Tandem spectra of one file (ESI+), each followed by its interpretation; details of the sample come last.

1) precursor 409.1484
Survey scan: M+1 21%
135.045 : 74 = C8H7O2+, 139.039 : 62 = C7H7O3+, 153.055 : 95 = C8H9O3+, 193.122 : 81 = C12H17O2+, 209.117 : 999 = C12H17O3+, 210.119 : 131, 221.116 : 91 = C13H17O3+, 237.149 : 164 = C14H21O3+, 367.138 : 206 = C18H23O8+ (loss of C2H2O), 368.141 : 43
409.147 : 67 = precursor
Composition C20H25O9+; not identified further. This ion alone may not settle the call. It comes off at 7.1 min. CE 15.

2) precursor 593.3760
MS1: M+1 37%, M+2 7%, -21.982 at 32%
161.059 : 172 = C10H9O2+, 166.085 : 108, 203.123 : 176, 249.110 : 999, 257.068 : 116, 281.145 : 112 = C12H22N2NaO4+, 285.069 : 108, 308.177 : 484, 319.147 : 112, 399.377 : 104
416.956 : 120, 456.906 : 168, 477.838 : 108, 501.280 : 148
Composition C30H54N2NaO8+; not identified further. Likely class: Fatty Acyls. This ion alone may not settle the call. It comes off at 5.4 min. CE 15.

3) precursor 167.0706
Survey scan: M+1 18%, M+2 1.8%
108.057 : 106, 115.054 : 47, 121.066 : 999 = C8H9O+ (loss of CH2O2), 121.158 : 77, 125.062 : 101
C9H11O3+; most likely C9H10O3 as [M+H]+. No structure assigned. It comes off at 5.0 min. CE 15.
Candidates for C9H10O3 [M+H]+, with the chance of each: 3-Methoxyphenylacetic acid, COc1cccc(CC(=O)O)c1, p=21% | not listed, p=79%

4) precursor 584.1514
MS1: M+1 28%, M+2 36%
258.032 : 210 = C14H9ClNO2+, 260.028 : 84, 286.026 : 999 = C15H9ClNO3+, 287.030 : 155, 288.023 : 316, 290.980 : 70, 318.052 : 292 = C16H13ClNO4+, 318.974 : 102, 320.050 : 95, 320.971 : 76
346.083 : 147 = C18H17ClNO4+, 408.121 : 500 = C20H23ClNO6+, 409.123 : 89, 410.118 : 180 = C23H21ClNO4+
C26H31ClNO12+; most likely C26H30ClNO12 as [M+H]+. No structure assigned. Likely class: Organooxygen compounds. It comes off at 6.8 min. CE 15.
Candidates for C26H30ClNO12 [M+H]+, with the chance of each: CCOC(=O)c1c(COCCOC2OC(C(=O)O)C(O)C(O)C2O)nc(C)c(C(=O)OC)c1-c1ccccc1Cl (in silico), p=11% | not listed, p=89%

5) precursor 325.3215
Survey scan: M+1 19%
111.091 : 5 = C6H11N2+, 125.108 : 22 = C7H13N2+, 141.103 : 27 = C7H13N2O+, 155.117 : 6 = C8H15N2O+, 181.171 : 7 = C11H21N2+, 197.167 : 6, 211.179 : 5 = C12H23N2O+, 281.295 : 110 = C18H37N2+ (loss of C2H4O), 282.298 : 16, 307.309 : 9 = C20H39N2+ (loss of H2O)
325.321 : 999 = precursor
C20H41N2O+; most likely C20H40N2O as [M+H]+. No structure assigned. It comes off at 8.2 min. CE 15.
Candidates for C20H40N2O [M+H]+, with the chance of each: 2-(2-pentadecyl-4,5-dihydroimidazol-1-yl)ethanol, CCCCCCCCCCCCCCCC1=NCCN1CCO, p=15% | not listed, p=85%

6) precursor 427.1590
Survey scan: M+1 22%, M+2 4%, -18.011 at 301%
119.085 : 54 = C9H11+, 133.101 : 52 = C10H13+, 139.040 : 108 = C7H7O3+, 153.055 : 190 = C8H9O3+, 205.125 : 53, 209.117 : 999 = C12H17O3+, 210.119 : 110, 247.133 : 129 = C15H19O3+, 248.137 : 41, 251.129 : 50 = C14H19O4+
255.208 : 57, 255.213 : 42, 367.135 : 49
Composition C20H27O10+; not identified further. It comes off at 7.1 min. CE 15.

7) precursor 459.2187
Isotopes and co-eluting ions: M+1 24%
283.188 : 999 = C14H28NaO4+, 284.190 : 131, 459.219 : 195 = precursor
C20H36NaO10+; most likely C20H36O10 as [M+Na]+. No structure assigned. Likely class: Fatty Acyls. It comes off at 6.8 min. CE 15.

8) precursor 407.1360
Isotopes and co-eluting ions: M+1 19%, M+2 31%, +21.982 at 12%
230.037 : 166 = C13H9ClNO+, 232.034 : 53, 258.032 : 563 = C14H9ClNO2+, 259.035 : 89, 260.029 : 180, 286.026 : 999, 287.030 : 161, 288.023 : 337, 289.027 : 43, 318.052 : 186
320.050 : 66, 364.094 : 41
Formula C20H23ClN2O5, ion [M+H]+. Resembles Amlodipine metabolite M9 (CCOC(=O)c1c(COCCN)nc(C)c(C(=O)OC)c1-c1ccccc1Cl) but not peak for peak; possibly an isomer. It comes off at 6.5 min. CE 15.

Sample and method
Mass spectrometer: Waters SYNAPT G2-S
